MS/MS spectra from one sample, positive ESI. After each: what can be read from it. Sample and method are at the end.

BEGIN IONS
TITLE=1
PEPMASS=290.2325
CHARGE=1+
259.1906 100 C14H27O4+ (CH5N lost)
161.0807 27 C7H13O4+
163.1483 22 C12H19+
181.1584 20 C12H21O+
173.1326 14 C13H17+
111.0440 8 C6H7O2+
213.1852 7 C13H25O2+ (C2H7NO2 lost)
143.0703 5 C7H11O3+
115.0756 5 C6H11O2+
280.0547 5
129.0548 5 C6H9O3+
273.2057 4 C15H29O4+ (NH3 lost)
107.0856 4 C8H11+
95.1251 4
123.1173 4 C9H15+
158.1624 4
157.8638 4
150.0459 4
201.2372 4
81.0702 3
END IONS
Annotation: The ion is C15H32NO4+. Likely class: Fatty Acyls. (p = 1.00). Eluted at 22.9 min.

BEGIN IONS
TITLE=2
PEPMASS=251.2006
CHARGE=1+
251.2010 100 precursor
113.0962 34 C7H13O+
125.0963 23 C8H13O+
121.1013 21 C9H13+
233.1902 21 C16H25O+ (H2O lost)
109.1013 21 C8H13+
95.0858 19 C7H11+
81.0700 16 C6H9+
85.1014 15 C6H13+
67.0545 14 C5H7+
215.1799 14 C16H23+ (2 H2O lost)
107.0856 12 C8H11+
205.1956 11 C15H25+ (CH2O2 lost)
59.0494 11 C3H7O+
135.1170 11 C10H15+
97.1012 9 C7H13+
93.0700 8 C7H9+
149.1327 7 C11H17+
123.1172 7 C9H15+
117.0912 7 C6H13O2+
173.1174 6
195.1386 6 C12H19O2+ (C4H8 lost)
131.0856 5 C10H11+
79.0545 5 C6H7+
159.1171 5
105.0699 5 C8H9+
111.0805 4 C7H11O+
133.1013 4 C10H13+
139.1116 4 C9H15O+
83.0856 4 C6H11+
191.1797 4 C14H23+ (C2H4O2 lost)
163.1113 4 C11H15O+ (C5H12O lost)
177.1279 4 C12H17O+ (C4H10O lost)
181.1231 4 C11H17O2+ (C5H10 lost)
143.1017 4
99.0807 3 C6H11O+
END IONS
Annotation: The ion is C16H27O2+. (p = 1.00). Eluted at 22.8 min.

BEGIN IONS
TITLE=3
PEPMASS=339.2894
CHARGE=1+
339.2894 100 precursor
97.1013 27 C7H13+
125.0961 26 C8H13O+
95.0857 17 C7H11+
203.1281 16
109.1015 14 C8H13+
81.0700 14 C6H9+
83.0857 14 C6H11+
69.0700 12 C5H9+
275.2011 11
265.2530 11 C18H33O+ (C3H6O2 lost)
135.0809 10 C9H11O+
107.0855 9 C8H11+
67.0544 9 C5H7+
99.0805 8 C6H11O+
121.1013 8 C9H13+
71.0856 8 C5H11+
153.0914 7 C9H13O2+
139.1119 7 C9H15O+
97.0648 7 C6H9O+
149.1325 6 C11H17+
307.2262 6
55.0546 5 C4H7+
57.0701 5 C4H9+
93.0700 4 C7H9+
209.1534 4 C13H21O2+
111.1172 4 C8H15+
123.1176 4 C9H15+
180.8145 4
85.1011 4 C6H13+
END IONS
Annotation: The ion is C21H39O3+. Likely class: Glycerolipids. (p = 1.00). Eluted at 23.0 min.

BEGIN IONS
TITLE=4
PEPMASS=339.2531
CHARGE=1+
125.0962 100 C8H13O+
203.1278 84 C10H19O4+
97.1013 56 C7H13+
275.2008 47 C18H27O2+ (C2H8O2 lost)
107.0856 29 C8H11+
135.0806 25 C9H11O+
83.0856 24 C6H11+
307.2262 23 C19H31O3+ (CH4O lost)
153.0912 22 C9H13O2+
339.2500 19 precursor
81.0700 19 C6H9+
149.0965 17 C10H13O+
109.1013 16 C8H13+
95.0856 15 C7H11+
55.0546 15 C4H7+
93.0701 15 C7H9+
71.0857 13 C5H11+
79.0544 12 C6H7+
67.0544 11 C5H7+
69.0701 11 C5H9+
123.1168 11 C9H15+
99.0805 11 C6H11O+
135.1169 11 C10H15+
171.1018 9 C9H15O3+
121.1013 8 C9H13+
159.1172 8 C12H15+
157.1227 8 C9H17O2+
177.1271 8 C12H17O+
119.0857 7 C9H11+
147.1168 7 C11H15+
149.1323 5 C11H17+
69.0336 5 C4H5O+
151.1119 5 C10H15O+
131.0859 5 C10H11+
57.0338 5 C3H5O+
91.0546 5 C7H7+
END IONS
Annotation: The ion is C20H35O4+. (p = 1.00). Eluted at 22.9 min.

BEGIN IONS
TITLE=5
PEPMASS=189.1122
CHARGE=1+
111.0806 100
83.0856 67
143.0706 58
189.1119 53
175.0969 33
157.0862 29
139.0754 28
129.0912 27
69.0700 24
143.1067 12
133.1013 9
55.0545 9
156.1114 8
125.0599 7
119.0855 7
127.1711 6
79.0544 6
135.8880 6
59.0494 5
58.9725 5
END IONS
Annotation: Unassigned. Eluted at 22.9 min.

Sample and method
Listed for the study as a whole: Synechococcus, environmental samples
MS platform: Q Exactive HF
Preparation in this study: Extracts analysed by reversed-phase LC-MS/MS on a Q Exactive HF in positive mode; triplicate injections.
Method: positive mode LC-MS/MS, Q Exactive HF
Title: DOM Interlab-LCMS 2021 - Lab24
MassIVE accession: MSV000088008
